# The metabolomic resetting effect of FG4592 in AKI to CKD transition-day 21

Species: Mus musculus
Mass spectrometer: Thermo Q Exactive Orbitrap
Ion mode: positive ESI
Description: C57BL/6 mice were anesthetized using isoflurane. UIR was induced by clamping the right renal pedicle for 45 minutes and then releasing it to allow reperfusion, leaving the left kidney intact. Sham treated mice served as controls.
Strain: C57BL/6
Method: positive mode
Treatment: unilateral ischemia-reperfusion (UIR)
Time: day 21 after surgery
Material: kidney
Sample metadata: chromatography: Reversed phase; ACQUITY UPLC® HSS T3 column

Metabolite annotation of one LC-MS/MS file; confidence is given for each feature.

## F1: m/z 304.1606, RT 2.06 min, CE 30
70.0657 23 C4H8N+
84.0812 100 C5H10N+
102.0916 9 C5H12NO+
129.1022 9 C6H13N2O+
130.0863 39 C6H12NO2+
147.1126 65 C6H15N2O2+
158.0922 14 C6H12N3O2+
158.1174 33 C8H16NO2+
173.1285 15 C8H17N2O2+
175.1191 17 C6H15N4O2+
176.1280 38 C8H18NO3+
189.1231 18 C8H17N2O3+
199.1076 28 C9H15N2O3+
216.1344 12 C9H18N3O3+ loss of C2H4N2O2
240.1338 19
244.1430 12
262.1393 17 C10H20N3O5+ loss of CH2N2
304.1584 28
Annotation: Ion C11H22N5O5+, likely [M+H]+ of C11H21N5O5; structure open.

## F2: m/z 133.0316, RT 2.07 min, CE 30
53.0394 2
57.0343 4 C3H5O+ loss of C2H4OS
58.9958 5 C2H3S+ loss of C3H6O2
61.0114 50 C2H5S+ loss of C3H4O2
74.9904 3
75.0269 4
77.0061 3
85.0111 4 C4H5S+ loss of CH4O2
85.0289 13 C4H5O2+ loss of CH4S
86.0969 2
87.0267 100 C4H7S+ loss of CH2O2
88.0301 2
90.0555 2
91.0218 2
105.0009 6 C3H5O2S+ loss of C2H4
105.0370 6 C4H9OS+ loss of CO
115.0504 1
133.0318 51 precursor
Annotation: Ion C5H9O2S+, likely [M+H]+ of C5H8O2S; structure open.
Candidates for C5H8O2S [M+H]+, with the chance of each: 3-methylsulfanyloxolan-2-one, CSC1CCOC1=O 0.42; none of these 0.58

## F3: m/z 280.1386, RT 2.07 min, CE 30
57.0706 13 C4H9+
72.0814 25 C4H10N+
84.0812 5 C5H10N+
97.0289 7 C5H5O2+
118.0864 43 C5H12NO2+
127.0390 10 C6H7O3+
130.0862 24 C6H12NO2+
149.0232 46 C8H5O3+
150.0268 7
196.0969 7 C10H14NO3+ loss of CH8O4
198.1123 15 C10H16NO3+ loss of CH6O4
216.1229 82 C10H18NO4+ loss of CH2O2 + H2O
217.1259 5
234.1333 16 C10H20NO5+ loss of CH2O2
244.1178 80 C11H18NO5+ loss of 2 H2O
245.1209 6
262.1284 100 C11H20NO6+ loss of H2O
263.1313 7
Annotation: Ion C11H22NO7+, likely [M+H]+ of C11H21NO7; structure open. Likely class: Carboxylic acids and derivatives.

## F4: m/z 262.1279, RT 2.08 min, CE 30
60.0815 15 C3H10N+
72.0813 38 C4H10N+
84.0812 13 C5H10N+
85.0289 7 C4H5O2+
97.0287 11 C5H5O2+
100.0219 11
118.0864 34 C5H12NO2+
127.0390 14 C6H7O3+
130.0863 28 C6H12NO2+
143.0576 10
161.0681 9
196.0968 11 C10H14NO3+ loss of CH6O3
198.1124 27 C10H16NO3+ loss of CH2O2 + H2O
203.0483 7
216.1228 100 C10H18NO4+ loss of CH2O2
234.1340 9 C10H20NO5+ loss of CO
244.1178 71 C11H18NO5+ loss of H2O
262.1278 36 precursor
Annotation: Composition C11H20NO6+; not identified further.

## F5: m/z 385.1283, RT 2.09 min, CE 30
70.0658 2
84.0813 1
88.0219 10 C3H6NS+
97.0286 2 C5H5O2+
99.0444 2 C5H7O2+
110.0716 1
134.0270 100 C4H8NO2S+
135.0307 2
136.0617 89
137.0660 2
250.0740 3 C9H16NO5S+
Annotation: Level 2: S-adenosylhomocysteine | C14H20N6O5S | [M+H]+ | Nc1ncnc2c1ncn2C1OC(CSCCC(N)C(=O)O)C(O)C1O

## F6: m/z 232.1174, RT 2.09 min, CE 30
60.0815 27 C3H10N+
70.0657 6 C4H8N+
72.0813 13 C4H10N+
84.0812 9 C5H10N+
86.0604 7 C4H8NO+
87.0445 5 C4H7O2+
88.0397 6 C3H6NO2+
104.0708 9 C4H10NO2+
114.0550 6 C5H8NO2+
116.0707 100 C5H10NO2+
130.0862 7 C6H12NO2+
168.1018 17 C9H14NO2+ loss of CH2O2 + H2O
176.0916 31 C7H14NO4+ loss of C3H4O
186.1124 29 C9H16NO3+ loss of CH2O2
196.0604 8
196.0968 8 C10H14NO3+ loss of 2 H2O
214.1070 16 C10H16NO4+ loss of H2O
232.1175 17 precursor
Annotation: Ion C10H18NO5+, likely [M+H]+ of C10H17NO5; structure open.

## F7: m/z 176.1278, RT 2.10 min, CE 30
58.0658 3 C3H8N+
59.0737 2
60.0815 9 C3H10N+
85.0288 10 C4H5O2+ loss of C4H13NO
116.0710 1 C5H10NO2+ loss of C3H8O
117.0547 3 C5H9O3+ loss of C3H9N
128.9511 2
148.0967 1 C6H14NO3+ loss of C2H4
176.1281 100 precursor
Annotation: Composition C8H18NO3+; not identified further.
Candidates for C8H18NO3 [M]+, with the chance of each: (3-carboxy-2-methoxypropyl)-trimethylazanium, COC(CC(=O)O)C[N+](C)(C)C 0.11; [(2R)-2-hydroxy-4-methoxy-4-oxobutyl]-trimethylazanium, COC(=O)CC(O)C[N+](C)(C)C 0.04; none of these 0.85

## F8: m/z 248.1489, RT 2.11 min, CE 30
59.0498 1
60.0815 18 C3H10N+
70.0658 1
84.0812 6
85.0288 100 C4H5O2+
86.0322 2
87.0444 6
103.0392 21 C4H7O3+
105.0549 3
130.0865 2
144.1017 4 C7H14NO2+
145.0495 6
150.0549 5
166.0861 1
184.0967 3
189.0757 24 C8H13O5+ loss of C3H9N
230.1020 2
248.1492 65 precursor
Annotation: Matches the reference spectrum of CAR 4:0;O: C11H21NO5, ion [M+H]+.

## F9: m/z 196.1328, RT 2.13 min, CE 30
58.0659 1 C3H8N+
70.0658 1 C4H8N+
84.0809 1 C5H10N+
113.9640 1
131.9745 1
150.0914 1 C9H12NO+ loss of C2H6O
177.0550 1
179.1070 1 C11H15O2+ loss of NH3
196.1332 100 precursor
Annotation: Composition C11H18NO2+; not identified further.

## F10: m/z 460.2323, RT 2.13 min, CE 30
57.0706 13 C4H9+
91.0546 2
119.0492 4 C8H7O+
123.0440 8 C7H7O2+
136.0756 70 C8H10NO+
137.0788 2
147.0439 6 C9H7O2+
149.0232 40 C8H5O3+
150.0263 2
165.0545 100 C9H9O3+
166.0582 5
167.0341 1
182.0811 85 C9H12NO3+
183.0846 3
Annotation: Precursor ion composition C25H34NO7+; no structure assigned.

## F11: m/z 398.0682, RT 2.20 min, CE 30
74.0065 40 C2H4NS+
84.0448 15 C4H6NO+
120.0115 17 C3H6NO2S+
122.0274 3
130.0499 21 C5H8NO3+
148.0062 100 C4H6NO3S+
150.0220 4 C4H8NO3S+
151.9832 11
153.9990 13
177.9988 30
179.9782 33
186.0219 35 C7H8NO3S+
223.0203 56
232.0273 3
241.0309 11 C6H13N2O4S2+
249.0536 15 C8H13N2O5S+
269.0258 47 C7H13N2O5S2+
380.0604 3
Annotation: Ion C12H20N3O8S2+, likely [M+H]+ of C12H19N3O8S2; structure open. Likely class: Carboxylic acids and derivatives.
Candidates for C12H19N3O8S2 [M+H]+, with the chance of each: NC(CCC(=O)NC(CSSCC(NC=O)C(=O)O)C(=O)O)C(=O)O (in silico) 0.15; none of these 0.85

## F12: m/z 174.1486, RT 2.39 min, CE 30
57.0342 6 C3H5O+
60.0815 13 C3H10N+
70.0658 5 C4H8N+
86.0969 7 C5H12N+ loss of C4H8O2
112.0756 4 C6H10NO+ loss of C3H10O
114.0553 4
115.0755 28 C6H11O2+ loss of C3H9N
116.0706 4 C5H10NO2+ loss of C4H10
118.0651 5
126.9555 6
128.0707 11
128.1070 12 C7H14NO+ loss of C2H6O
132.0808 6
144.9658 8
146.0810 6
148.9769 5
151.9381 5
174.1487 100 precursor
Annotation: Composition C9H20NO2+; not identified further.
Candidates for C9H20NO2 [M]+, with the chance of each: [(2R)-2-hydroxy-4-oxohexyl]-trimethylazanium, CCC(=O)CC(O)C[N+](C)(C)C 0.38; Muscarine, CC1OC(C[N+](C)(C)C)CC1O 0.07; none of these 0.55

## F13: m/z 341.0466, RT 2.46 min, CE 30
62.0607 4 C2H8NO+
90.0557 2
100.0218 15 C4H6NS+
117.9957 2
127.0386 2
146.0270 100 C5H8NO2S+
147.0311 3
148.0059 38 C4H6NO3S+
179.9781 9 C4H6NO3S2+
192.0324 96 C6H10NO4S+
193.0357 3
294.3447 2
295.0419 12 C9H15N2O5S2+ loss of CH2O2
341.0509 2 precursor
Annotation: Ion C10H17N2O7S2+, likely [M+H]+ of C10H16N2O7S2; structure open.

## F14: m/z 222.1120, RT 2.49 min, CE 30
57.0706 10 C4H9+
58.0659 8 C3H8N+
102.0552 5 C4H8NO2+
104.1073 30
119.0494 8 C8H7O+
138.0550 3
144.0655 3
149.0233 100 C8H5O3+ loss of C4H11N
158.0815 2
162.0757 9
163.0392 5 C9H7O3+ loss of C3H9N
167.0339 4
176.0376 3
178.1224 10 C11H16NO+ loss of CO2
203.1026 20
204.0860 3
204.1052 4
222.1127 19 precursor
Annotation: Composition C12H16NO3+; not identified further. Another ion of the same compound would help confirm this.

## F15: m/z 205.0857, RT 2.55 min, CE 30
57.0707 41 C4H9+
60.0451 1
60.0815 29
85.0288 10 C4H5O2+
100.0219 8
118.0322 1
121.0283 2
145.0495 2
146.0270 26
149.0233 100 C8H5O3+ loss of C4H8
150.0266 6
167.0341 2
181.9506 2
Annotation: Composition C12H13O3+; not identified further.
Candidates for C12H14O4 [M+H-H2O]+, with the chance of each: Monobutyl phthalate, CCCCOC(=O)c1ccccc1C(=O)O 0.17; none of these 0.83

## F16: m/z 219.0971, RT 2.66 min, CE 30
74.0605 1
84.0448 47 C4H6NO+
90.0554 16 C3H8NO2+
102.0913 1
129.0660 3
130.0499 100 C5H8NO3+ loss of C3H7NO2
131.0532 3
147.0766 3
156.0651 3
160.0425 3
173.0921 2
184.0603 34 C8H10NO4+ loss of H2O + NH3
185.0641 1
190.9533 3
200.1286 2
201.0870 1
202.0711 5 C8H12NO5+ loss of NH3
219.0973 3 precursor
Annotation: Ion C8H15N2O5+, likely [M+H]+ of C8H14N2O5; structure open. Likely class: Carboxylic acids and derivatives.
Candidates for C8H14N2O5 [M+H]+, with the chance of each: N-lactoylglutamine, CC(O)C(=O)NC(CCC(N)=O)C(=O)O 0.49; none of these 0.51

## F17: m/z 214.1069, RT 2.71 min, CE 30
70.0657 46 C4H8N+
71.0691 3
72.0813 3
74.0969 2
88.0760 2
95.0494 4 C6H7O+
96.0811 2
116.0709 13 C5H10NO2+ loss of C5H6O2
127.1118 2
140.0706 4
141.0005 16
141.0783 100
142.0865 15 C7H12NO2+ loss of C3H4O2
154.0625 3
158.0269 9
168.1018 18 C9H14NO2+ loss of CH2O2
190.9518 6
214.1073 58 precursor
Annotation: Ion C10H16NO4+, likely [M+H]+ of C10H15NO4; structure open.

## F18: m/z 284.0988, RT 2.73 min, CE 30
86.0968 3
132.0114 2
152.0566 100 C5H6N5O+
153.0610 3
Annotation: Ion C10H14N5O5+, likely [M+H]+ of C10H13N5O5; structure open.
Candidates for C10H13N5O5 [M+H]+, with the chance of each: Guanosine, Nc1nc2c(ncn2C2OC(CO)C(O)C2O)c(=O)[nH]1 0.13; Nc1c2ncn(C3OC(CO)C(O)C3O)c2nc[n+]1[O-] 0.05; none of these 0.82

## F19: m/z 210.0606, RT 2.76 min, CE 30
70.0657 26
72.0814 6
81.0339 6 C5H5O+
86.0969 24
121.1012 6
129.0182 100 C5H5O4+ loss of CH7NO3
139.0026 13
147.0287 56 C5H7O5+ loss of CH5NO2
148.9774 14
151.1120 6
157.0131 74 C6H5O5+ loss of 2 H2O + NH3
164.1069 14
169.0359 15
175.0241 25 C6H7O6+ loss of H2O + NH3
181.0981 6
182.1179 11
187.9163 6
205.9276 19
Annotation: Composition C6H12NO7+; not identified further.

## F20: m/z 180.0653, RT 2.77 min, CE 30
81.0339 13 C5H5O+ loss of C4H5NO2
105.0337 34 C7H5O+ loss of C2H5NO2
106.0653 12 C7H8N+ loss of C2H2O3
108.0446 89 C6H6NO+ loss of C3H4O2
109.0288 16 C6H5O2+ loss of C3H5NO
111.9687 13
121.0649 10 C8H9O+ loss of CHNO2
129.9787 12
134.0600 43 C8H8NO+ loss of CH2O2
134.0966 11
137.0600 7 C8H9O2+ loss of HNCO
152.0707 100 C8H10NO2+ loss of CO
155.9747 8
157.9740 9
162.0549 8 C9H8NO2+ loss of H2O
162.0909 13
163.0870 4
180.0650 70 precursor
Annotation: Ion C9H10NO3+, likely [M+H]+ of C9H9NO3; structure open.
Candidates for C9H9NO3 [M+H]+, with the chance of each: Hippuric acid, O=C(O)CNC(=O)c1ccccc1 0.10; CC1C(=O)OCc2ccc(C=O)n21 0.10; N-(3,4-dihydroxyphenyl)prop-2-enamide, C=CC(=O)Nc1ccc(O)c(O)c1 0.04; none of these 0.76

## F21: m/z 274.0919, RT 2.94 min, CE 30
84.0452 10 C4H6NO+
97.0287 72 C5H5O2+
109.0289 11 C6H5O2+
114.0556 10 C5H8NO2+
126.1281 11
130.0499 100 C5H8NO3+
137.0457 36
142.0499 25 C6H8NO3+
154.0501 5 C7H8NO3+
156.0418 15 C7H8O4+•
156.9820 17
164.0703 5 C9H10NO2+
192.0656 28 C10H10NO3+ loss of CH6O4
200.9719 5
218.9832 11
226.0717 17 C10H12NO5+ loss of CH4O2
238.0704 61
256.0818 16 C11H14NO6+ loss of H2O
Annotation: Composition C11H16NO7+; not identified further.
Candidates for C11H17NO8 [M+H-H2O]+, with the chance of each: N-Fructosyl pyroglutamate, O=C(O)C1CCC(=O)N1CC1(O)OC(CO)C(O)C1O 0.12; O=C(O)C1CCC(=O)N1CC1(O)OCC(O)C(O)C1O 0.07; O=C(CN1C(=O)CCC1C(=O)O)C(O)C(O)C(O)CO 0.04; none of these 0.77

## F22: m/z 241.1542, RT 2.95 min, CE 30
69.0703 1 C5H9+
84.0812 3 C5H10N+
85.0847 2
128.1072 1 C7H14NO+
196.0965 1 C10H14NO3+ loss of C2H7N
241.1545 100 precursor
Annotation: Composition C12H21N2O3+; not identified further. Likely class: Carboxylic acids and derivatives.
Candidates for C12H20N2O3 [M+H]+, with the chance of each: CN1CCCC1C(=O)OC(=O)C1CCCN1C 0.11; none of these 0.89

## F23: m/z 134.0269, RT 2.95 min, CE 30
56.9655 4
69.0342 4 C4H5O+ loss of H3NOS
70.0657 4 C4H8N+ loss of O2S
74.0242 27 C2H4NO2+ loss of C2H4S
86.0969 15
86.9904 3
87.0267 5
87.1002 44
88.0220 100 C3H6NS+ loss of CH2O2
88.0397 22 C3H6NO2+ loss of CH2S
88.0761 5
105.0698 4
106.0653 4
107.0493 6
107.0857 15
116.0342 4
116.0709 4
134.0270 24 precursor
Annotation: Ion C4H8NO2S+, likely [M+H]+ of C4H7NO2S; structure open.
Candidates for C4H7NO2S [M+H]+, with the chance of each: Thiazolidine-4-carboxylic acid, O=C(O)C1CSCN1 0.24; 2-amino-4-sulfanylidenebutanoic acid, NC(CC=S)C(=O)O 0.05; 3,4-dihydro-2H-1,3-thiazole-1-carboxylic acid, O=C(O)S1=CCNC1 0.03; none of these 0.68

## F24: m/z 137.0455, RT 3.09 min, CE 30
81.0704 1
94.0405 1 C4H4N3+ loss of HNCO
95.0859 1
110.0350 1 C4H4N3O+ loss of HCN
119.0352 1 C5H3N4+ loss of H2O
137.0457 100 precursor
Annotation: Ion C5H5N4O+, likely [M+H]+ of C5H4N4O; structure open.
Candidates for C5H4N4O [M+H]+, with the chance of each: Hypoxanthine, Oc1ncnc2nc[nH]c12 0.44; Allopurinol, Oc1ncnc2n[nH]cc12 0.07; none of these 0.49

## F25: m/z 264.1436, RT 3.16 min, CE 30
86.0969 34 C5H12N+
122.0713 3
131.0575 10
132.1020 15 C6H14NO2+
133.0316 11
154.0502 4
182.0629 3
182.1173 18 C10H16NO2+ loss of CH6O4
200.0742 7
200.1281 100 C10H18NO3+ loss of CH2O2 + H2O
210.1133 6 C11H16NO3+ loss of 3 H2O
218.1386 23 C10H20NO4+ loss of CH2O2
225.0430 4
228.1229 57 C11H18NO4+ loss of 2 H2O
229.1264 6
246.0793 6
246.1333 53 C11H20NO5+ loss of H2O
247.1358 5
Annotation: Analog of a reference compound (CC(C)(C)C(N)C(=O)OCC(=O)C(O)C(O)C(O)CO); mass difference -30.0106, -CH2O. (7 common, 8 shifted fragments) That gives C11H21NO6 ([M+H]+). Treat the relationship as a lead only.

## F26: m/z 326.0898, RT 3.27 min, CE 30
61.0115 13 C2H5S+
81.0340 21 C5H5O+
97.0288 10 C5H5O2+
104.0532 25 C4H10NS+
133.0318 54 C5H9O2S+
149.0233 10 C8H5O3+
150.0265 10
150.0582 15 C5H12NO2S+
178.0496 6 C9H8NO3+
198.0403 12 C8H8NO5+
216.0500 35 C8H10NO6+
234.0608 24 C8H12NO7+ loss of C3H8OS
242.0663 6 C10H12NO6+ loss of CH8O2S
244.0639 29 C10H14NO4S+ loss of CH6O4
262.0739 37 C10H16NO5S+ loss of CH2O2 + H2O
280.0840 11
290.0690 100 C11H16NO6S+ loss of 2 H2O
308.0795 23 C11H18NO7S+ loss of H2O
Annotation: Ion C11H20NO8S+, likely [M+H]+ of C11H19NO8S; structure open.

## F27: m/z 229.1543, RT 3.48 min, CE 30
58.0658 1 C3H8N+
60.0814 2 C3H10N+
69.0706 1 C5H9+
70.0657 3 C4H8N+
72.0816 1 C4H10N+
86.0970 1 C5H12N+
95.0858 1 C7H11+
109.1014 1 C8H13+
114.0553 1 C5H8NO2+
118.0862 1 C5H12NO2+
124.0755 1 C7H10NO+
131.9740 2
142.0863 8 C7H12NO2+ loss of C4H9NO
148.9770 6
170.0816 2 C8H12NO3+ loss of C3H9N
183.1144 2
205.9266 3
229.1546 100 precursor
Annotation: Composition C11H21N2O3+; not identified further. Another ion of the same compound would help confirm this.

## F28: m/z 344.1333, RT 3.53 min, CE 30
127.0391 9 C6H7O3+
136.0756 23 C8H10NO+
148.0753 30 C9H10NO+
162.9689 15
165.0543 53 C9H9O3+
182.0810 54 C9H12NO3+
194.0813 20 C10H12NO3+
202.9749 22
225.9665 17
238.9748 69
240.9894 9
244.9848 37
256.9848 54
268.9847 9
280.1180 77 C14H18NO5+ loss of CH2O2 + H2O
308.1130 100 C15H18NO6+ loss of 2 H2O
317.0063 23
326.1219 65
Annotation: Composition C15H22NO8+; not identified further.
Candidates for C15H21NO8 [M+H]+, with the chance of each: O=C(O)C(Cc1ccc(O)cc1)NCC(=O)C(O)C(O)C(O)CO 0.09; N-(1-deoxy-fructopyranos-1-yl)-tyrosine betaine, O=C(O)C(Cc1ccc(O)cc1)NCC1(O)OCC(O)C(O)C1O 0.07; N-Fructosyl tyrosine, O=C(O)C(Cc1ccc(O)cc1)NCC1(O)OC(CO)C(O)C1O 0.04; none of these 0.80

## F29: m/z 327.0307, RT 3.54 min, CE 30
74.0065 55 C2H4NS+
81.0339 10 C5H5O+
104.0532 9 C4H10NS+
120.0114 33 C3H6NO2S+
133.0317 23 C5H9O2S+
177.9994 7
190.0165 19 C6H8NO4S+
206.0117 100 C6H8NO5S+
208.0273 23 C6H10NO5S+
216.0505 14 C8H10NO6+
219.9731 12 C6H6NO4S2+
234.0613 8 C8H12NO7+ loss of CH3NS2
244.0637 13
262.0746 11
281.0264 9 C8H13N2O5S2+ loss of CH2O2
290.0690 34
291.0719 8
308.0796 6
Annotation: Ion C9H15N2O7S2+, likely [M+H]+ of C9H14N2O7S2; structure open.
Candidates for C9H14N2O7S2 [M+H]+, with the chance of each: NC(CSSCC(NC(=O)CC(=O)O)C(=O)O)C(=O)O (in silico) 0.08; NC(CSSCC(N)C(=O)OCC(=O)C(=O)O)C(=O)O (in silico) 0.07; none of these 0.85
